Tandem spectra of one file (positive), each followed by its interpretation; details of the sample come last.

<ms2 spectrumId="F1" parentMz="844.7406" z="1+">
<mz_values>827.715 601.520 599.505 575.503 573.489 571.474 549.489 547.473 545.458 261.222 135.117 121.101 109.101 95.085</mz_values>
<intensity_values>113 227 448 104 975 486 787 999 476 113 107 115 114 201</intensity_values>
<assignment>"C53H95O6+ (loss of NH3)" "C39H69O4+" "C39H67O4+" "C37H67O4+" "C37H65O4+" "C37H63O4+" "C35H65O4+" "C35H63O4+" "C35H61O4+" "C18H29O+" "C10H15+" "C9H13+" "C8H13+" "C7H11+"</assignment>
</ms2>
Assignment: triacylglycerol; TG 50:4; C53H94O6; [M+NH4]+. Only the total of carbons and double bonds is known. RT 698 s. Energy setting: 35.

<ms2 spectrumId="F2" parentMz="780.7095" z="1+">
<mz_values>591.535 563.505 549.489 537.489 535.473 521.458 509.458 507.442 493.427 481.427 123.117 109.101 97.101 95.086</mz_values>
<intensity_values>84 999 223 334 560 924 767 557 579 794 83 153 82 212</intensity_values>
<assignment>"C38H71O4+" "C36H67O4+" "C35H65O4+" "C34H65O4+" "C34H63O4+" "C33H61O4+" "C32H61O4+" "C32H59O4+" "C31H57O4+" "C30H57O4+" "C9H15+" "C8H13+" "C7H13+" "C7H11+"</assignment>
</ms2>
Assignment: Level 3: TG 45:1 | C48H90O6 | [M+NH4]+. Only the total of carbons and double bonds is known. RT 698 s. Energy setting: 35.

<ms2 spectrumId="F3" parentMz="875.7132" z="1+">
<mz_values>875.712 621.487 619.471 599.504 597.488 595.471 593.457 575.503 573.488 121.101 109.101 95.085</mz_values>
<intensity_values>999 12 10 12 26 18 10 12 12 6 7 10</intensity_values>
<assignment>"precursor" "" "C39H64NaO4+" "C39H67O4+" "" "" "C39H61O4+" "" "" "C9H13+" "C8H13+" "C7H11+"</assignment>
</ms2>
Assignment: Best ion formula, uncertain: C55H96NaO6+. RT 700 s. Energy setting: 35.

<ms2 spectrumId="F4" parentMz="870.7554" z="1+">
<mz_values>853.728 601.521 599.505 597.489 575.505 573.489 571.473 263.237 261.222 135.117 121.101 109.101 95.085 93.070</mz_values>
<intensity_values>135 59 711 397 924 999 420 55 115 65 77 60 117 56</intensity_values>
<assignment>"C55H97O6+ (loss of NH3)" "C39H69O4+" "C39H67O4+" "C39H65O4+" "C37H67O4+" "C37H65O4+" "C37H63O4+" "C18H31O+" "C18H29O+" "C10H15+" "C9H13+" "C8H13+" "C7H11+" "C7H9+"</assignment>
</ms2>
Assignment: Lipid: TG 52:5 (C55H96O6, [M+NH4]+). Sum composition; the individual chains are not resolved. RT 700 s. Energy setting: 35.

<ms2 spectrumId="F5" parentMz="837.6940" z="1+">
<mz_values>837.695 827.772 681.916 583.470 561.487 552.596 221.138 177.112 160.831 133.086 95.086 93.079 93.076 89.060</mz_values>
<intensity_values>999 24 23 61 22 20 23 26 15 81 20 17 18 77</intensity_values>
<assignment>"precursor" "" "" "" "" "" "" "" "" "" "C7H11+" "" "" ""</assignment>
</ms2>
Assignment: Best ion formula, uncertain: C52H94NaO6+. RT 700 s. Energy setting: 35.

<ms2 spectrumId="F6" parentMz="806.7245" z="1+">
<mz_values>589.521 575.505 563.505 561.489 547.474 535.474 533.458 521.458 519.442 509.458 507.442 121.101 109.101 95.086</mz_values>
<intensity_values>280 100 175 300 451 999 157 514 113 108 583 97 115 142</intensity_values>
<assignment>"C38H69O4+" "C37H67O4+" "C36H67O4+" "C36H65O4+" "C35H63O4+" "C34H63O4+" "C34H61O4+" "C33H61O4+" "C33H59O4+" "C32H61O4+" "C32H59O4+" "C9H13+" "C8H13+" "C7H11+"</assignment>
</ms2>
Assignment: Lipid: TG 47:2 (C50H92O6, [M+NH4]+). RT 701 s. Energy setting: 35.

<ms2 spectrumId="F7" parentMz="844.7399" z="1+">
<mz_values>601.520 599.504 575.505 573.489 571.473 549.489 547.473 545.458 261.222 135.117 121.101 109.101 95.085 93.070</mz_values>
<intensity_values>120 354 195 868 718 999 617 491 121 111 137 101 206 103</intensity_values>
<assignment>"C39H69O4+" "C39H67O4+" "C37H67O4+" "C37H65O4+" "C37H63O4+" "C35H65O4+" "C35H63O4+" "C35H61O4+" "C18H29O+" "C10H15+" "C9H13+" "C8H13+" "C7H11+" "C7H9+"</assignment>
</ms2>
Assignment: Level 3: TG 50:4 | C53H94O6 | [M+NH4]+. Only the total of carbons and double bonds is known. RT 701 s. Energy setting: 35.

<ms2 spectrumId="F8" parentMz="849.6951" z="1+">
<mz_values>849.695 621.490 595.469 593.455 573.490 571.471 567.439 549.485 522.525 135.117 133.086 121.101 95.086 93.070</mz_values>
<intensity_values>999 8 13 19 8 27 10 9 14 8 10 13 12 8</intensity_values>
<assignment>"precursor" "" "C37H64NaO4+" "C37H62NaO4+" "C37H65O4+" "" "" "C33H66NaO4+" "" "C10H15+" "" "C9H13+" "C7H11+" "C7H9+"</assignment>
</ms2>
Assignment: Best ion formula, uncertain: C53H94NaO6+. RT 702 s. Energy setting: 35.

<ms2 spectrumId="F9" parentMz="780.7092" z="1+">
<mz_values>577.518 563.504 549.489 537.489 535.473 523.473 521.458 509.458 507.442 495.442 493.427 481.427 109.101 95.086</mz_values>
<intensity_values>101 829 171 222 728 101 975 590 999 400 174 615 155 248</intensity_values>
<assignment>"C37H69O4+" "C36H67O4+" "C35H65O4+" "C34H65O4+" "C34H63O4+" "C33H63O4+" "C33H61O4+" "C32H61O4+" "C32H59O4+" "C31H59O4+" "C31H57O4+" "C30H57O4+" "C8H13+" "C7H11+"</assignment>
</ms2>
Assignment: triacylglycerol; TG 45:1; C48H90O6; [M+NH4]+. RT 704 s. Energy setting: 35.

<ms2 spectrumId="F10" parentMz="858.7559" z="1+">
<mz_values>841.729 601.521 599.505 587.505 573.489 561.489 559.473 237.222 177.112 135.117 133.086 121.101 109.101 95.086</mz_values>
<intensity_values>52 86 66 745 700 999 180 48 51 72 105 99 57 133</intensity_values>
<assignment>"C54H97O6+ (loss of NH3)" "C39H69O4+" "C39H67O4+" "C38H67O4+" "C37H65O4+" "C36H65O4+" "C36H63O4+" "C16H29O+" "" "C10H15+" "" "C9H13+" "C8H13+" "C7H11+"</assignment>
</ms2>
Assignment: Level 3: TG 51:4 | C54H96O6 | [M+NH4]+. Only the total of carbons and double bonds is known. RT 704 s. Energy setting: 35.

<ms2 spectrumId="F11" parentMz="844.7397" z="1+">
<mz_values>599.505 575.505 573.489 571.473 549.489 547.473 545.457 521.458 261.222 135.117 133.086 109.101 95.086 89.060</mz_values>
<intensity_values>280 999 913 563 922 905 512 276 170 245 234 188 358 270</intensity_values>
<assignment>"C39H67O4+" "C37H67O4+" "C37H65O4+" "C37H63O4+" "C35H65O4+" "C35H63O4+" "C35H61O4+" "C33H61O4+" "C18H29O+" "C10H15+" "" "C8H13+" "C7H11+" ""</assignment>
</ms2>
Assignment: triacylglycerol; TG 50:4; C53H94O6; [M+NH4]+. Only the total of carbons and double bonds is known. RT 706 s. Energy setting: 35.

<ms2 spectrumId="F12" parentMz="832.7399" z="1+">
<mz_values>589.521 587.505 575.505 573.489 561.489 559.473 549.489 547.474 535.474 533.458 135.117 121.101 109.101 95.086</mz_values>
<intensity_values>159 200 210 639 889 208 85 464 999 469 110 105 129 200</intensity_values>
<assignment>"C38H69O4+" "C38H67O4+" "C37H67O4+" "C37H65O4+" "C36H65O4+" "C36H63O4+" "C35H65O4+" "C35H63O4+" "C34H63O4+" "C34H61O4+" "C10H15+" "C9H13+" "C8H13+" "C7H11+"</assignment>
</ms2>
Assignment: triacylglycerol; TG 49:3; C52H94O6; [M+NH4]+. RT 707 s. Energy setting: 35.

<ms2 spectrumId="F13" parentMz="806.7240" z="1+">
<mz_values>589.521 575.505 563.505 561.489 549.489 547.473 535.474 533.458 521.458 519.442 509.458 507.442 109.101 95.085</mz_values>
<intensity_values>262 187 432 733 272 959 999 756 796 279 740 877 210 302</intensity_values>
<assignment>"C38H69O4+" "C37H67O4+" "C36H67O4+" "C36H65O4+" "C35H65O4+" "C35H63O4+" "C34H63O4+" "C34H61O4+" "C33H61O4+" "C33H59O4+" "C32H61O4+" "C32H59O4+" "C8H13+" "C7H11+"</assignment>
</ms2>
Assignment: Level 3: TG 47:2 | C50H92O6 | [M+NH4]+. Sum composition; the individual chains are not resolved. RT 708 s. Energy setting: 35.

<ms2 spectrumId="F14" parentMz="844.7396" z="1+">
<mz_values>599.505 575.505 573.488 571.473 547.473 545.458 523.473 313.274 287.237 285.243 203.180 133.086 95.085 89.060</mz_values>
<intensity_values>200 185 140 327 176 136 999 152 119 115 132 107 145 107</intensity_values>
<assignment>"C39H67O4+" "C37H67O4+" "C37H65O4+" "C37H63O4+" "C35H63O4+" "C35H61O4+" "C33H63O4+" "C19H37O3+" "C20H31O+" "C17H33O3+" "C15H23+" "" "C7H11+" ""</assignment>
</ms2>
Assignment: [M+NH4]+ of TG 50:4, C53H94O6 (rule-based lipid annotation). Only the total of carbons and double bonds is known. RT 710 s. Energy setting: 35.

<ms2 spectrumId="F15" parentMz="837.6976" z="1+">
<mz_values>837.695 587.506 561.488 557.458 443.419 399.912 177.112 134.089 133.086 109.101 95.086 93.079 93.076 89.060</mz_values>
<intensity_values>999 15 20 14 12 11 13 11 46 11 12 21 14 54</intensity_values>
<assignment>"precursor" "C38H67O4+" "" "C36H61O4+" "" "" "" "" "" "C8H13+" "C7H11+" "" "" ""</assignment>
</ms2>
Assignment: Best ion formula, uncertain: C52H94NaO6+. RT 710 s. Energy setting: 35.

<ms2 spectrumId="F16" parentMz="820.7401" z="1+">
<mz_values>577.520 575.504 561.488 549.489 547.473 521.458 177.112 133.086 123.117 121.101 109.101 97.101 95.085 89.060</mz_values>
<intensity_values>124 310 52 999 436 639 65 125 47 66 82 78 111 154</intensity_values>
<assignment>"C37H69O4+" "C37H67O4+" "C36H65O4+" "C35H65O4+" "C35H63O4+" "C33H61O4+" "" "" "C9H15+" "C9H13+" "C8H13+" "C7H13+" "C7H11+" ""</assignment>
</ms2>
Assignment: Lipid: TG 48:2 (C51H94O6, [M+NH4]+). RT 710 s. Energy setting: 35.

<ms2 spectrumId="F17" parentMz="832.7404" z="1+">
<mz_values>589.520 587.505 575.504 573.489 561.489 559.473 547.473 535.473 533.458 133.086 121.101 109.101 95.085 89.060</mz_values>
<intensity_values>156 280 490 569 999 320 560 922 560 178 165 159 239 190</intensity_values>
<assignment>"C38H69O4+" "C38H67O4+" "C37H67O4+" "C37H65O4+" "C36H65O4+" "C36H63O4+" "C35H63O4+" "C34H63O4+" "C34H61O4+" "" "C9H13+" "C8H13+" "C7H11+" ""</assignment>
</ms2>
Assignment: triacylglycerol; TG 49:3; C52H94O6; [M+NH4]+. Sum composition; the individual chains are not resolved. RT 710 s. Energy setting: 35.

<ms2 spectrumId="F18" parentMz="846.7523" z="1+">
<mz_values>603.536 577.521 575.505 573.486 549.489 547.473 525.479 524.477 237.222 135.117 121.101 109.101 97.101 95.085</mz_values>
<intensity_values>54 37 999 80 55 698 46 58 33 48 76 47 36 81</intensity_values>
<assignment>"C39H71O4+" "" "C37H67O4+" "C37H65O4+" "C35H65O4+" "C35H63O4+" "" "" "" "C10H15+" "C9H13+" "C8H13+" "" "C7H11+"</assignment>
</ms2>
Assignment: Level 3: TG 50:3 | C53H96O6 | [M+NH4]+. RT 712 s. Energy setting: 35.

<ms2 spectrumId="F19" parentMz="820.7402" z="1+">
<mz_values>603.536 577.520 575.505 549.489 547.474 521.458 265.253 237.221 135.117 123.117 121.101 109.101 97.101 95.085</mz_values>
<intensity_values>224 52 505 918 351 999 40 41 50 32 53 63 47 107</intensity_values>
<assignment>"C39H71O4+" "C37H69O4+" "C37H67O4+" "C35H65O4+" "C35H63O4+" "C33H61O4+" "" "C16H29O+" "C10H15+" "" "C9H13+" "C8H13+" "C7H13+" "C7H11+"</assignment>
</ms2>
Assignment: Lipid: TG 48:2 (C51H94O6, [M+NH4]+). Only the total of carbons and double bonds is known. RT 713 s. Energy setting: 35.

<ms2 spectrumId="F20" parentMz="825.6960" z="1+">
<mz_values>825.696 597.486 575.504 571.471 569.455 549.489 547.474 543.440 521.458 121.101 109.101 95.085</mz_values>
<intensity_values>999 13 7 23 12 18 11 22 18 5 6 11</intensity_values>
<assignment>"precursor" "C37H66NaO4+" "C37H67O4+" "" "C35H62NaO4+" "C35H65O4+" "C35H63O4+" "" "C33H61O4+" "C9H13+" "C8H13+" "C7H11+"</assignment>
</ms2>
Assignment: C51H94NaO6+; most likely C51H94O6 as [M+Na]+. No structure assigned. Class: Glycerolipids. RT 714 s. Energy setting: 35.

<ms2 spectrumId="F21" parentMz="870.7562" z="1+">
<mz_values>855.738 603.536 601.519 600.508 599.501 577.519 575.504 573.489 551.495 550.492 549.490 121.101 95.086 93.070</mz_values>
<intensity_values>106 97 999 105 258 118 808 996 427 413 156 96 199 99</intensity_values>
<assignment>"" "C39H71O4+" "C39H69O4+" "" "C39H67O4+" "C37H69O4+" "C37H67O4+" "C37H65O4+" "" "" "" "C9H13+" "C7H11+" "C7H9+"</assignment>
</ms2>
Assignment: Best ion formula, uncertain: C55H100NO6+. RT 714 s. Energy setting: 35.

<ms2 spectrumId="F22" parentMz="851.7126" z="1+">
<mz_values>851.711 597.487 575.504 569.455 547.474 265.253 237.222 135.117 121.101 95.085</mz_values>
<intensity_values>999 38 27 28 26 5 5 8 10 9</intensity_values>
<assignment>"precursor" "" "C37H67O4+" "" "C35H63O4+" "C18H33O+" "C16H29O+" "C10H15+" "C9H13+" "C7H11+"</assignment>
</ms2>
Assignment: C53H96NaO6+; most likely C53H96O6 as [M+Na]+. No structure assigned. Class: Glycerolipids. RT 715 s. Energy setting: 35.

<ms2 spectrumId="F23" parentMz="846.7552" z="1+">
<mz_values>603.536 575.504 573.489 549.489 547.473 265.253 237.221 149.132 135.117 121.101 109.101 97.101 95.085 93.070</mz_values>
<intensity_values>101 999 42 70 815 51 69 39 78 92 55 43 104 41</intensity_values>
<assignment>"C39H71O4+" "C37H67O4+" "C37H65O4+" "C35H65O4+" "C35H63O4+" "C18H33O+" "C16H29O+" "" "C10H15+" "C9H13+" "C8H13+" "C7H13+" "C7H11+" "C7H9+"</assignment>
</ms2>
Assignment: [M+NH4]+ of TG 50:3, C53H96O6 (rule-based lipid annotation). Only the total of carbons and double bonds is known. RT 717 s. Energy setting: 35.

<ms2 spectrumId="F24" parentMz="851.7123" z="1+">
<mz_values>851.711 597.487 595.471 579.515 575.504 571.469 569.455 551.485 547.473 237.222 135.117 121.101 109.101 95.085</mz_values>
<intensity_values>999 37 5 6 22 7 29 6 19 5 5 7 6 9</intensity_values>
<assignment>"precursor" "" "C37H64NaO4+" "C40H67O2+" "C37H67O4+" "C35H64NaO4+" "" "" "C35H63O4+" "C16H29O+" "C10H15+" "C9H13+" "C8H13+" "C7H11+"</assignment>
</ms2>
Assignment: C53H96NaO6+; most likely C53H96O6 as [M+Na]+. No structure assigned. Class: Glycerolipids. RT 718 s. Energy setting: 35.

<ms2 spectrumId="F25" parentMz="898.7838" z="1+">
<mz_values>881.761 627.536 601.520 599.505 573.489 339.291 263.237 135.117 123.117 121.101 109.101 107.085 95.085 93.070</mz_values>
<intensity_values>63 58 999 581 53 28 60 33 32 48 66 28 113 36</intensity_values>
<assignment>"C57H101O6+ (loss of NH3)" "C41H71O4+" "C39H69O4+" "C39H67O4+" "C37H65O4+" "" "C18H31O+" "" "" "C9H13+" "C8H13+" "" "C7H11+" ""</assignment>
</ms2>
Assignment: [M+NH4]+ of TG 54:5, C57H100O6 (rule-based lipid annotation). Only the total of carbons and double bonds is known. RT 719 s. Energy setting: 35.

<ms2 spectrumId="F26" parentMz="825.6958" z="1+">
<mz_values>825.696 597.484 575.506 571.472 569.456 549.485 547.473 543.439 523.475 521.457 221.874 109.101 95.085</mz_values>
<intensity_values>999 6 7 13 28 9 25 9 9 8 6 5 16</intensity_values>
<assignment>"precursor" "C37H66NaO4+" "C37H67O4+" "" "C35H62NaO4+" "C33H66NaO4+" "C35H63O4+" "" "" "C33H61O4+" "" "C8H13+" "C7H11+"</assignment>
</ms2>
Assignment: C51H94NaO6+; most likely C51H94O6 as [M+Na]+. No structure assigned. Class: Glycerolipids. RT 720 s. Energy setting: 35.

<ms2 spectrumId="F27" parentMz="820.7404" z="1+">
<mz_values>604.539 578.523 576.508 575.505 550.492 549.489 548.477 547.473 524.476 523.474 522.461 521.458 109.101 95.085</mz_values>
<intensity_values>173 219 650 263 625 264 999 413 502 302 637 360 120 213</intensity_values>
<assignment>"" "" "" "C37H67O4+" "" "C35H65O4+" "" "C35H63O4+" "" "C33H63O4+" "" "C33H61O4+" "C8H13+" "C7H11+"</assignment>
</ms2>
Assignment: Lipid: TG 48:2 (C51H94O6, [M+NH4]+). Sum composition; the individual chains are not resolved. RT 722 s. Energy setting: 35.

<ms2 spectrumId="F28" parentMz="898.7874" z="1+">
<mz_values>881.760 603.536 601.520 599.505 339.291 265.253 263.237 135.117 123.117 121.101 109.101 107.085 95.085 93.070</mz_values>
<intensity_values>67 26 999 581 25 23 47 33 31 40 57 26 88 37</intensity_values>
<assignment>"C57H101O6+ (loss of NH3)" "" "C39H69O4+" "C39H67O4+" "" "" "C18H31O+" "" "" "" "C8H13+" "" "C7H11+" ""</assignment>
</ms2>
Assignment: triacylglycerol; TG 54:5; C57H100O6; [M+NH4]+. RT 722 s. Energy setting: 35.

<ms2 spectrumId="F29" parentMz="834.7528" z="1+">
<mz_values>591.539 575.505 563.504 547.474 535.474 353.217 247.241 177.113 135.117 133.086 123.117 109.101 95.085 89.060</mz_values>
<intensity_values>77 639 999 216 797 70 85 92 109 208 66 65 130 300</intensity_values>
<assignment>"" "C37H67O4+" "C36H67O4+" "C35H63O4+" "C34H63O4+" "" "C18H31+" "" "C10H15+" "" "C9H15+" "C8H13+" "C7H11+" ""</assignment>
</ms2>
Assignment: C52H100NO6+; most likely C52H96O6 as [M+NH4]+. No structure assigned. Class: Glycerolipids. RT 723 s. Energy setting: 35.

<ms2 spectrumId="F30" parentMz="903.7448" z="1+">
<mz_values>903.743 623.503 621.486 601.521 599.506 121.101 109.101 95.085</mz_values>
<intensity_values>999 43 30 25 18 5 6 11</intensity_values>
<assignment>"precursor" "" "" "C39H69O4+" "C39H67O4+" "C9H13+" "C8H13+" "C7H11+"</assignment>
</ms2>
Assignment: C57H100NaO6+; most likely C57H100O6 as [M+Na]+. No structure assigned. Class: Glycerolipids. RT 723 s. Energy setting: 35.

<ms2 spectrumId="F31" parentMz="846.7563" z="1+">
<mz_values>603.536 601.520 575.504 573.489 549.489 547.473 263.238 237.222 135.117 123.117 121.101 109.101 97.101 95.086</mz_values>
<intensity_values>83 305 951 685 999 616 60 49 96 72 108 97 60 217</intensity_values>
<assignment>"C39H71O4+" "C39H69O4+" "C37H67O4+" "C37H65O4+" "C35H65O4+" "C35H63O4+" "C18H31O+" "C16H29O+" "C10H15+" "C9H15+" "C9H13+" "C8H13+" "C7H13+" "C7H11+"</assignment>
</ms2>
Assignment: [M+NH4]+ of TG 50:3, C53H96O6 (rule-based lipid annotation). Only the total of carbons and double bonds is known. RT 723 s. Energy setting: 35.

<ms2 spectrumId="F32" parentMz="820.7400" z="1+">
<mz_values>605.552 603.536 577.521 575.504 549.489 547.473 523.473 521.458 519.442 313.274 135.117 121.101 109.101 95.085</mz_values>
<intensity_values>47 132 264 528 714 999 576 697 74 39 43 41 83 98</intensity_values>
<assignment>"C39H73O4+" "C39H71O4+" "C37H69O4+" "C37H67O4+" "C35H65O4+" "C35H63O4+" "C33H63O4+" "C33H61O4+" "C33H59O4+" "" "C10H15+" "C9H13+" "C8H13+" "C7H11+"</assignment>
</ms2>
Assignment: Lipid: TG 48:2 (C51H94O6, [M+NH4]+). RT 725 s. Energy setting: 35.

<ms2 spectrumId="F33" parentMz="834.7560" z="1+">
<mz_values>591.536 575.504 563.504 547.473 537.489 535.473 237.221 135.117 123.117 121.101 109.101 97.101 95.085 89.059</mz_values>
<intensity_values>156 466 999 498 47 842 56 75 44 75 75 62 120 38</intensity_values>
<assignment>"C38H71O4+" "C37H67O4+" "C36H67O4+" "C35H63O4+" "C34H65O4+" "C34H63O4+" "C16H29O+" "C10H15+" "C9H15+" "C9H13+" "C8H13+" "C7H13+" "C7H11+" ""</assignment>
</ms2>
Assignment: [M+NH4]+ of TG 49:2, C52H96O6 (rule-based lipid annotation). RT 725 s. Energy setting: 35.

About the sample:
Source: Homo sapiens
MS platform: Obitrap ID-X Tribrid
Decomposition stage: Fresh
Material: tibial bone
Clinical group: deceased body donor
Method: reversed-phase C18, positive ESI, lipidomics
Time: 2-10 days (fresh, pre-placement)
Title: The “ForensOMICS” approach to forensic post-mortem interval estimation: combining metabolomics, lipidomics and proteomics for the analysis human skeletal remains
